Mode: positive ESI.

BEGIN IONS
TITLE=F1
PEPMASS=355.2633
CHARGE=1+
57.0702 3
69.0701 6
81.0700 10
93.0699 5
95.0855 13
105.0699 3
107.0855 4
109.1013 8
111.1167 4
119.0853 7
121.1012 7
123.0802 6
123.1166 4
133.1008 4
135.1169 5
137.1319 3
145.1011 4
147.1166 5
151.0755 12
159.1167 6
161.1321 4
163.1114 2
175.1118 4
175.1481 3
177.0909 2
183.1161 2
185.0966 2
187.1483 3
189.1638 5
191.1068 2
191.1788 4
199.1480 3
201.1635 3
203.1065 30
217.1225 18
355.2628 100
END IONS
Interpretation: The ion is C24H35O2+. Estimated probability 0.99. Elutes at 7.7 min.
Peak assignments: 57.0702 C4H9+; 69.0701 C5H9+; 81.0700 C6H9+; 93.0699 C7H9+; 95.0855 C7H11+; 105.0699 C8H9+; 107.0855 C8H11+; 109.1013 C8H13+; 111.1167 C8H15+; 119.0853 C9H11+; 123.0802 C8H11O+; 137.1319 C10H17+; 151.0755 C9H11O2+; 163.1114 C11H15O+; 175.1118 C12H15O+; 175.1481 C13H19+; 177.0909 C11H13O2+; 183.1161 C14H15+; 185.0966 C13H13O+; 187.1483 C14H19+; 189.1638 C14H21+; 191.1068 C12H15O2+; 191.1788 C14H23+; 199.1480 C15H19+; 201.1635 C15H21+; 203.1065 C13H15O2+; 217.1225 C14H17O2+; 355.2628 C24H35O2+ precursor

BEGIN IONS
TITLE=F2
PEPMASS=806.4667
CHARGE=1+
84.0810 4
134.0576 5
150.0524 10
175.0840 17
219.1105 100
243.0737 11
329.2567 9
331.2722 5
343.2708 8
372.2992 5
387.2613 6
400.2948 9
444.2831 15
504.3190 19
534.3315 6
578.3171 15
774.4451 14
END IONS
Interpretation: Unassigned. Elutes at 7.7 min.

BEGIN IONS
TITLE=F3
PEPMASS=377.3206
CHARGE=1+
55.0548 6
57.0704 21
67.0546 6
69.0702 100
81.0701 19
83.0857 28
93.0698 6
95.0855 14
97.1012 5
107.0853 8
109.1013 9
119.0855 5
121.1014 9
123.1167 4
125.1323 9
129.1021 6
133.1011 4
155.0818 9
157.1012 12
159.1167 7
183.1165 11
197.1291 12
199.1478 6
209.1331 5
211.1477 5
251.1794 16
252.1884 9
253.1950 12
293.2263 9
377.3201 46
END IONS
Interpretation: The ion is C28H41+. Likely class: Steroids and steroid derivatives. Estimated probability 1.00. Elutes at 7.8 min.
Peak assignments: 55.0548 C4H7+; 57.0704 C4H9+; 67.0546 C5H7+; 69.0702 C5H9+; 81.0701 C6H9+; 83.0857 C6H11+; 93.0698 C7H9+; 95.0855 C7H11+; 97.1012 C7H13+; 107.0853 C8H11+; 109.1013 C8H13+; 119.0855 C9H11+; 125.1323 C9H17+; 157.1012 C12H13+; 183.1165 C14H15+; 199.1478 C15H19+; 209.1331 C16H17+; 211.1477 C16H19+; 251.1794 C19H23+; 253.1950 C19H25+; 293.2263 C22H29+ loss of C6H12; 377.3201 C28H41+ precursor

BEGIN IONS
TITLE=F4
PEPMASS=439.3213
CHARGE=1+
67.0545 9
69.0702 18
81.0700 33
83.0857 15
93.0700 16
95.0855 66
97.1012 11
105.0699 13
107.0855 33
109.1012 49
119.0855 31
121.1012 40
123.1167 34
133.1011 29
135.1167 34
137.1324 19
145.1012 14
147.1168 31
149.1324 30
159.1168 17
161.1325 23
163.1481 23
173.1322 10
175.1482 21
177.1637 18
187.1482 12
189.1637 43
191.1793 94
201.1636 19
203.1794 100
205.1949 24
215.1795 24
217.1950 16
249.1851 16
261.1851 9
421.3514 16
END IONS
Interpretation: The ion is C29H43O3+. Estimated probability 0.99. Elutes at 7.8 min.
Peak assignments: 67.0545 C5H7+; 69.0702 C5H9+; 81.0700 C6H9+; 83.0857 C6H11+; 93.0700 C7H9+; 95.0855 C7H11+; 97.1012 C7H13+; 105.0699 C8H9+; 107.0855 C8H11+; 109.1012 C8H13+; 119.0855 C9H11+; 137.1324 C10H17+; 149.1324 C11H17+; 163.1481 C12H19+; 175.1482 C13H19+; 177.1637 C13H21+; 187.1482 C14H19+; 189.1637 C14H21+; 191.1793 C14H23+; 201.1636 C15H21+; 203.1794 C15H23+; 205.1949 C15H25+; 215.1795 C16H23+; 217.1950 C16H25+; 249.1851 C16H25O2+; 261.1851 C17H25O2+

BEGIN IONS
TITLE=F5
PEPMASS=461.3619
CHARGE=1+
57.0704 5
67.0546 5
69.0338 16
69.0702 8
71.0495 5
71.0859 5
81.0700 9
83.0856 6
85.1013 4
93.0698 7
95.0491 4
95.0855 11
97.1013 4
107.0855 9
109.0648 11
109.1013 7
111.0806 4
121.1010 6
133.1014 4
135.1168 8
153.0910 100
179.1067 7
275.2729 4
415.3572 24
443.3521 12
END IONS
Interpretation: The ion is C29H49O4+. Estimated probability 0.99. Elutes at 7.8 min.
Peak assignments: 57.0704 C4H9+; 67.0546 C5H7+; 69.0338 C4H5O+; 69.0702 C5H9+; 71.0495 C4H7O+; 71.0859 C5H11+; 81.0700 C6H9+; 83.0856 C6H11+; 85.1013 C6H13+; 93.0698 C7H9+; 95.0491 C6H7O+; 95.0855 C7H11+; 97.1013 C7H13+; 107.0855 C8H11+; 109.0648 C7H9O+; 109.1013 C8H13+; 111.0806 C7H11O+; 153.0910 C9H13O2+; 179.1067 C11H15O2+; 275.2729 C20H35+; 415.3572 C28H47O2+ loss of CH2O2; 443.3521 C29H47O3+ loss of H2O

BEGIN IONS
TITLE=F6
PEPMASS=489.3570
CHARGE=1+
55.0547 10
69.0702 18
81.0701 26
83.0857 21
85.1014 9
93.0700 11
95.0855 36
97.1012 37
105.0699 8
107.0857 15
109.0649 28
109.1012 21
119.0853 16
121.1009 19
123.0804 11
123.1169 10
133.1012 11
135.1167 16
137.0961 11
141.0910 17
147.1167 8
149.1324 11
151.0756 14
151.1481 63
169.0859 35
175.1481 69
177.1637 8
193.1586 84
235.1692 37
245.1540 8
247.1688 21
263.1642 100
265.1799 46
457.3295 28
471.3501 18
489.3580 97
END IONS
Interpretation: The ion is C30H49O5+. Estimated probability 0.99. Elutes at 7.9 min.
Peak assignments: 55.0547 C4H7+; 69.0702 C5H9+; 81.0701 C6H9+; 83.0857 C6H11+; 85.1014 C6H13+; 93.0700 C7H9+; 95.0855 C7H11+; 97.1012 C7H13+; 105.0699 C8H9+; 107.0857 C8H11+; 109.0649 C7H9O+; 109.1012 C8H13+; 119.0853 C9H11+; 123.0804 C8H11O+; 137.0961 C9H13O+; 141.0910 C8H13O2+; 149.1324 C11H17+; 151.0756 C9H11O2+; 151.1481 C11H19+; 169.0859 C9H13O3+; 175.1481 C13H19+; 177.1637 C13H21+; 193.1586 C13H21O+; 235.1692 C15H23O2+; 245.1540 C16H21O2+; 247.1688 C16H23O2+; 263.1642 C16H23O3+; 265.1799 C16H25O3+; 489.3580 C30H49O5+ precursor

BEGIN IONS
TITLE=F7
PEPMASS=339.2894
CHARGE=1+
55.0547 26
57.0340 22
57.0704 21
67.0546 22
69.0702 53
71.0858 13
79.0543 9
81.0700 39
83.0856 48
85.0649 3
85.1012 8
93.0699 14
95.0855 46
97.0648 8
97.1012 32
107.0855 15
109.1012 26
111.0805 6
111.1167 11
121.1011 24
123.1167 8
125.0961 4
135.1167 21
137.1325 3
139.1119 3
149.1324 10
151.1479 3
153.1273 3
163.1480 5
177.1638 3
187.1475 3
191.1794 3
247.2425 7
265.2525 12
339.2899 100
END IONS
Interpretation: The ion is C21H39O3+. Likely class: Glycerolipids. Estimated probability 1.00. Elutes at 7.9 min.
Peak assignments: 55.0547 C4H7+; 57.0340 C3H5O+; 57.0704 C4H9+; 67.0546 C5H7+; 69.0702 C5H9+; 71.0858 C5H11+; 79.0543 C6H7+; 81.0700 C6H9+; 83.0856 C6H11+; 85.0649 C5H9O+; 85.1012 C6H13+; 93.0699 C7H9+; 95.0855 C7H11+; 97.0648 C6H9O+; 97.1012 C7H13+; 107.0855 C8H11+; 109.1012 C8H13+; 111.0805 C7H11O+; 111.1167 C8H15+; 125.0961 C8H13O+; 137.1325 C10H17+; 139.1119 C9H15O+; 149.1324 C11H17+; 151.1479 C11H19+; 153.1273 C10H17O+; 163.1480 C12H19+; 177.1638 C13H21+; 191.1794 C14H23+; 247.2425 C18H31+ loss of C3H8O3; 265.2525 C18H33O+ loss of C3H6O2; 339.2899 C21H39O3+ precursor

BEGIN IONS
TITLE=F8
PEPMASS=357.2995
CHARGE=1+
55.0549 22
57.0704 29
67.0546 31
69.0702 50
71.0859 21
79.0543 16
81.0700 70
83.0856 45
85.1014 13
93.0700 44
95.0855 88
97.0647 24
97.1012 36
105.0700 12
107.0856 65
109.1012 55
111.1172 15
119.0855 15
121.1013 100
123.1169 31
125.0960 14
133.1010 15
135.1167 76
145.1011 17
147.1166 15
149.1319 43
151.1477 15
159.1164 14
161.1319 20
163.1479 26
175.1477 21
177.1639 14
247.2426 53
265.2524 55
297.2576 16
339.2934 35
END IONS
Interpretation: [M+H]+ of MG 18:1, C21H40O4. Estimated probability 0.95. Elutes at 7.9 min.
Peak assignments: 55.0549 C4H7+; 57.0704 C4H9+; 67.0546 C5H7+; 69.0702 C5H9+; 71.0859 C5H11+; 79.0543 C6H7+; 81.0700 C6H9+; 83.0856 C6H11+; 85.1014 C6H13+; 93.0700 C7H9+; 95.0855 C7H11+; 97.0647 C6H9O+; 97.1012 C7H13+; 105.0700 C8H9+; 107.0856 C8H11+; 109.1012 C8H13+; 111.1172 C8H15+; 119.0855 C9H11+; 125.0960 C8H13O+; 149.1319 C11H17+; 151.1477 C11H19+; 163.1479 C12H19+; 175.1477 C13H19+; 177.1639 C13H21+; 247.2426 C18H31+; 265.2524 C18H33O+ loss of C3H8O3

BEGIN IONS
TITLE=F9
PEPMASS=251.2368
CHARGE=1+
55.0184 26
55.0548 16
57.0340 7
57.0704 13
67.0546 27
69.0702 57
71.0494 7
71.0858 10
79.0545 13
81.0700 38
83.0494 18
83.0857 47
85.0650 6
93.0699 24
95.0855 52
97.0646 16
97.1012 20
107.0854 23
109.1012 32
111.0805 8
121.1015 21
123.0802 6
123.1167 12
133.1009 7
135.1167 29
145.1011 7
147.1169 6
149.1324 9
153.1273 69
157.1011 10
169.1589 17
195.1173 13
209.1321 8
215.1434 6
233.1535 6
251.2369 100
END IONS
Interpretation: The ion is C17H31O+. Likely class: Organooxygen compounds. Estimated probability 1.00. Elutes at 7.9 min.
Peak assignments: 55.0184 C3H3O+; 55.0548 C4H7+; 57.0340 C3H5O+; 57.0704 C4H9+; 67.0546 C5H7+; 69.0702 C5H9+; 71.0494 C4H7O+; 71.0858 C5H11+; 79.0545 C6H7+; 81.0700 C6H9+; 83.0494 C5H7O+; 83.0857 C6H11+; 85.0650 C5H9O+; 93.0699 C7H9+; 95.0855 C7H11+; 97.0646 C6H9O+; 97.1012 C7H13+; 107.0854 C8H11+; 109.1012 C8H13+; 111.0805 C7H11O+; 123.0802 C8H11O+; 149.1324 C11H17+; 153.1273 C10H17O+ loss of C7H14; 169.1589 C11H21O+ loss of C6H10; 251.2369 C17H31O+ precursor

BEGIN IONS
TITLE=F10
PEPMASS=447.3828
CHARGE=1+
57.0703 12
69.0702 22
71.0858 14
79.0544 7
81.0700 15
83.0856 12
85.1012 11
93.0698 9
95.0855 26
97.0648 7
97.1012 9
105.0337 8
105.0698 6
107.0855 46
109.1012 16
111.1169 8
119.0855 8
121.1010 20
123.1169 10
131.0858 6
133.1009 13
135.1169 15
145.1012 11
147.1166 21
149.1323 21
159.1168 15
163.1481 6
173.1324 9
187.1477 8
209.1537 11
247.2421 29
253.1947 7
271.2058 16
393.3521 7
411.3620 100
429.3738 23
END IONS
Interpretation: Likely formula C29H50O3 ([M+H]+, ion C29H51O3+). Estimated probability 0.89. Elutes at 7.9 min.
Peak assignments: 57.0703 C4H9+; 69.0702 C5H9+; 71.0858 C5H11+; 79.0544 C6H7+; 81.0700 C6H9+; 83.0856 C6H11+; 85.1012 C6H13+; 93.0698 C7H9+; 95.0855 C7H11+; 97.0648 C6H9O+; 97.1012 C7H13+; 105.0337 C7H5O+; 105.0698 C8H9+; 107.0855 C8H11+; 109.1012 C8H13+; 111.1169 C8H15+; 119.0855 C9H11+; 131.0858 C10H11+; 149.1323 C11H17+; 163.1481 C12H19+; 187.1477 C14H19+; 209.1537 C13H21O2+; 247.2421 C18H31+; 393.3521 C29H45+ loss of 3 H2O; 411.3620 C29H47O+ loss of 2 H2O; 429.3738 C29H49O2+ loss of H2O

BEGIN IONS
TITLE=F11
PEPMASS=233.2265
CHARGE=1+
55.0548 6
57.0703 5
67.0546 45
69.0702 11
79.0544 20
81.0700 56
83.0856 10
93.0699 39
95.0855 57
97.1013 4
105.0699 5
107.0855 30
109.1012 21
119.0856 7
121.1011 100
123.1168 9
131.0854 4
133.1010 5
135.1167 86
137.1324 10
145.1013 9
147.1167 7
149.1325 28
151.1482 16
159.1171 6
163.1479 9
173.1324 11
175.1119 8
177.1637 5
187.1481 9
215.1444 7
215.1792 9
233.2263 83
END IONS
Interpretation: The ion is C17H29+. Estimated probability 1.00. Elutes at 8.0 min.
Peak assignments: 55.0548 C4H7+; 57.0703 C4H9+; 67.0546 C5H7+; 69.0702 C5H9+; 79.0544 C6H7+; 81.0700 C6H9+; 83.0856 C6H11+; 93.0699 C7H9+; 95.0855 C7H11+; 97.1013 C7H13+; 105.0699 C8H9+; 107.0855 C8H11+; 109.1012 C8H13+; 119.0856 C9H11+; 137.1324 C10H17+ loss of C7H12; 149.1325 C11H17+ loss of C6H12; 151.1482 C11H19+ loss of C6H10; 163.1479 C12H19+ loss of C5H10; 177.1637 C13H21+ loss of C4H8; 233.2263 C17H29+ precursor

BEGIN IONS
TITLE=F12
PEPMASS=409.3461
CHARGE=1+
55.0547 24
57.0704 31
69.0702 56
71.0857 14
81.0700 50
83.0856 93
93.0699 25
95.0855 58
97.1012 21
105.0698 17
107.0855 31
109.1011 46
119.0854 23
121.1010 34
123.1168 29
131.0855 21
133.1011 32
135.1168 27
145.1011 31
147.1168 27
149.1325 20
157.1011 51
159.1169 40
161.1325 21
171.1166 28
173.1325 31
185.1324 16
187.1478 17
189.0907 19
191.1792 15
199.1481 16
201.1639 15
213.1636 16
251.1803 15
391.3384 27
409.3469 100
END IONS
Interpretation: The ion is C29H45O+. Estimated probability 1.00. Elutes at 8.0 min.
Peak assignments: 55.0547 C4H7+; 57.0704 C4H9+; 69.0702 C5H9+; 71.0857 C5H11+; 81.0700 C6H9+; 83.0856 C6H11+; 93.0699 C7H9+; 95.0855 C7H11+; 97.1012 C7H13+; 105.0698 C8H9+; 107.0855 C8H11+; 109.1011 C8H13+; 119.0854 C9H11+; 131.0855 C10H11+; 149.1325 C11H17+; 157.1011 C12H13+; 171.1166 C13H15+; 185.1324 C14H17+; 187.1478 C14H19+; 191.1792 C14H23+; 199.1481 C15H19+; 201.1639 C15H21+; 213.1636 C16H21+; 251.1803 C19H23+; 409.3469 C29H45O+ precursor

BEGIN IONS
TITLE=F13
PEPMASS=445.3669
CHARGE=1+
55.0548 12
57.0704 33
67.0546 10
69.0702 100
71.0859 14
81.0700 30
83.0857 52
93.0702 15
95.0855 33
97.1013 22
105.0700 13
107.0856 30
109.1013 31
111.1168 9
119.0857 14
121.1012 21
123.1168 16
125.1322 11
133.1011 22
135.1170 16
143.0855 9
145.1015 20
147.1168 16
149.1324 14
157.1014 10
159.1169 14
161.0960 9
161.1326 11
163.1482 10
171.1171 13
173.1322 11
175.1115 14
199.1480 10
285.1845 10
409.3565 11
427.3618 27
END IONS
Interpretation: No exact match. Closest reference: cholestan-6-oxo-3,5-diol (LMST01010126), CC(C)CCCC(C)C1CCC2C3CC(=O)C4(O)CC(O)CCC4(C)C3CCC12C ([M+H-H2O]+ 401.3414), shifted by +44.0262 (+C2H4O). Ion formula C29H49O3+. The link is tentative. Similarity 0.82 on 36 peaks. Elutes at 8.0 min.
Peak assignments: 55.0548 C4H7+; 57.0704 C4H9+; 67.0546 C5H7+; 69.0702 C5H9+; 71.0859 C5H11+; 81.0700 C6H9+; 83.0857 C6H11+; 93.0702 C7H9+; 95.0855 C7H11+; 97.1013 C7H13+; 105.0700 C8H9+; 107.0856 C8H11+; 109.1013 C8H13+; 111.1168 C8H15+; 119.0857 C9H11+; 143.0855 C11H11+; 149.1324 C11H17+; 157.1014 C12H13+; 163.1482 C12H19+; 171.1171 C13H15+; 175.1115 C12H15O+; 199.1480 C15H19+

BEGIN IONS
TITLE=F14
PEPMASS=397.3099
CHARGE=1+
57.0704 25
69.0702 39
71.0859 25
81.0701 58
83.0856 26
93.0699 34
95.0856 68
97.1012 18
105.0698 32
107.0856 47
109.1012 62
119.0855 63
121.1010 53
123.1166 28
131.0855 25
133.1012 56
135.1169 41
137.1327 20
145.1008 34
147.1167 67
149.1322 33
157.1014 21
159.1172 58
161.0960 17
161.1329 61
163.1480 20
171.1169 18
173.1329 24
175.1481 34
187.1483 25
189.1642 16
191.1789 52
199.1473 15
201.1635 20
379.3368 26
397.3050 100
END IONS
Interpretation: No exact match. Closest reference: Trametenolic acid, CC(C)=CCCC(C(=O)O)C1CCC2(C)C3=C(CCC12C)C1(C)CCC(O)C(C)(C)C1CC3 ([M+H-H2O]+ 439.3571), shifted by -42.0470 (-C3H6). That gives C27H41O2+. Treat the relationship as a lead only. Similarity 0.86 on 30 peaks. Elutes at 8.0 min.
Peak assignments: 69.0702 C5H9+; 81.0701 C6H9+; 83.0856 C6H11+; 93.0699 C7H9+; 95.0856 C7H11+; 105.0698 C8H9+; 107.0856 C8H11+; 109.1012 C8H13+; 119.0855 C9H11+; 131.0855 C10H11+; 137.1327 C10H17+; 149.1322 C11H17+; 157.1014 C12H13+; 175.1481 C13H19+; 187.1483 C14H19+; 189.1642 C14H21+; 191.1789 C14H23+; 199.1473 C15H19+; 201.1635 C15H21+

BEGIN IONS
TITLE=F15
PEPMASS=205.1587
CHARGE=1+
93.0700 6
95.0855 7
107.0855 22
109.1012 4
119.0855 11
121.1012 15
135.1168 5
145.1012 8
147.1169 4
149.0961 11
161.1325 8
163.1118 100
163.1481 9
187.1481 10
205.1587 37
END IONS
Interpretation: The ion is C14H21O+. Estimated probability 1.00. Elutes at 8.1 min.
Peak assignments: 93.0700 C7H9+; 95.0855 C7H11+; 107.0855 C8H11+ loss of C6H10O; 109.1012 C8H13+ loss of C6H8O; 119.0855 C9H11+ loss of C5H10O; 149.0961 C10H13O+ loss of C4H8; 163.1118 C11H15O+ loss of C3H6; 163.1481 C12H19+ loss of C2H2O; 187.1481 C14H19+ loss of H2O; 205.1587 C14H21O+ precursor

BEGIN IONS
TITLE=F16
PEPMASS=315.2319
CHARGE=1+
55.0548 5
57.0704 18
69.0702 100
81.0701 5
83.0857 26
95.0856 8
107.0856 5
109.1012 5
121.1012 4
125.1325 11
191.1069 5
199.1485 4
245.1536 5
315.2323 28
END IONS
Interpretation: The ion is C21H31O2+. Estimated probability 1.00. Elutes at 8.1 min.
Peak assignments: 55.0548 C4H7+; 57.0704 C4H9+; 69.0702 C5H9+; 81.0701 C6H9+; 83.0857 C6H11+; 95.0856 C7H11+; 107.0856 C8H11+; 109.1012 C8H13+; 125.1325 C9H17+; 191.1069 C12H15O2+; 199.1485 C15H19+; 245.1536 C16H21O2+ loss of C5H10; 315.2323 C21H31O2+ precursor

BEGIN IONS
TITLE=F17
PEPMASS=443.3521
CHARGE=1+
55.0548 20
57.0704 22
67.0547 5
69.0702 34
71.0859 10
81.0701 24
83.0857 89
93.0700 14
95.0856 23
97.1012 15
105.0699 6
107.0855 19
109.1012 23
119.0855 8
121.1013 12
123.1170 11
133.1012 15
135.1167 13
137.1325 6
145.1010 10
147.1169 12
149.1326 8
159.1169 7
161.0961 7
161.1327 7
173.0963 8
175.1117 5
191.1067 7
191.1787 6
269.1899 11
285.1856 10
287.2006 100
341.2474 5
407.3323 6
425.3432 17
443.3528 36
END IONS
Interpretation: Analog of Ergosterol peroxide (CC(C)C(C)C=CC(C)C1CCC2C1(C)CCC1C23C=CC2(CC(O)CCC12C)OO3); mass difference +14.0157, +CH2. Ion C29H47O3+, neutral C29H46O3. Treat the relationship as a lead only. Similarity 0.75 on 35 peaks. Elutes at 8.1 min.
Peak assignments: 55.0548 C4H7+; 57.0704 C4H9+; 67.0547 C5H7+; 69.0702 C5H9+; 71.0859 C5H11+; 81.0701 C6H9+; 83.0857 C6H11+; 93.0700 C7H9+; 95.0856 C7H11+; 97.1012 C7H13+; 105.0699 C8H9+; 107.0855 C8H11+; 109.1012 C8H13+; 119.0855 C9H11+; 137.1325 C10H17+; 149.1326 C11H17+; 161.0961 C11H13O+; 173.0963 C12H13O+; 175.1117 C12H15O+; 191.1067 C12H15O2+; 191.1787 C14H23+; 269.1899 C19H25O+; 443.3528 C29H47O3+ precursor

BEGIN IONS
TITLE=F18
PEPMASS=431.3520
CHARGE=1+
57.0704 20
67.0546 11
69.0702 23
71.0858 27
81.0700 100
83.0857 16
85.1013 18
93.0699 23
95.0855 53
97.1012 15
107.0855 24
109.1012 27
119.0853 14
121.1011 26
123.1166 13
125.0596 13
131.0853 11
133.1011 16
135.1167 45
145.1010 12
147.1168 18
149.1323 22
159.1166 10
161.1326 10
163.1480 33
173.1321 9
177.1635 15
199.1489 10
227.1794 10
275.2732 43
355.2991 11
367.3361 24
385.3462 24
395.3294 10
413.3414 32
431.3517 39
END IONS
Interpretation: The ion is C28H47O3+. Estimated probability 1.00. Elutes at 8.1 min.
Peak assignments: 57.0704 C4H9+; 67.0546 C5H7+; 69.0702 C5H9+; 71.0858 C5H11+; 81.0700 C6H9+; 83.0857 C6H11+; 85.1013 C6H13+; 93.0699 C7H9+; 95.0855 C7H11+; 97.1012 C7H13+; 107.0855 C8H11+; 109.1012 C8H13+; 119.0853 C9H11+; 125.0596 C7H9O2+; 131.0853 C10H11+; 149.1323 C11H17+; 163.1480 C12H19+; 177.1635 C13H21+; 199.1489 C15H19+; 227.1794 C17H23+; 275.2732 C20H35+; 355.2991 C25H39O+ loss of C3H8O2; 367.3361 C27H43+ loss of CH2O2 + H2O; 385.3462 C27H45O+ loss of CH2O2; 413.3414 C28H45O2+ loss of H2O; 431.3517 C28H47O3+ precursor

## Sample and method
Source given for the study: environmental samples
Acquired on: Q Exactive
Run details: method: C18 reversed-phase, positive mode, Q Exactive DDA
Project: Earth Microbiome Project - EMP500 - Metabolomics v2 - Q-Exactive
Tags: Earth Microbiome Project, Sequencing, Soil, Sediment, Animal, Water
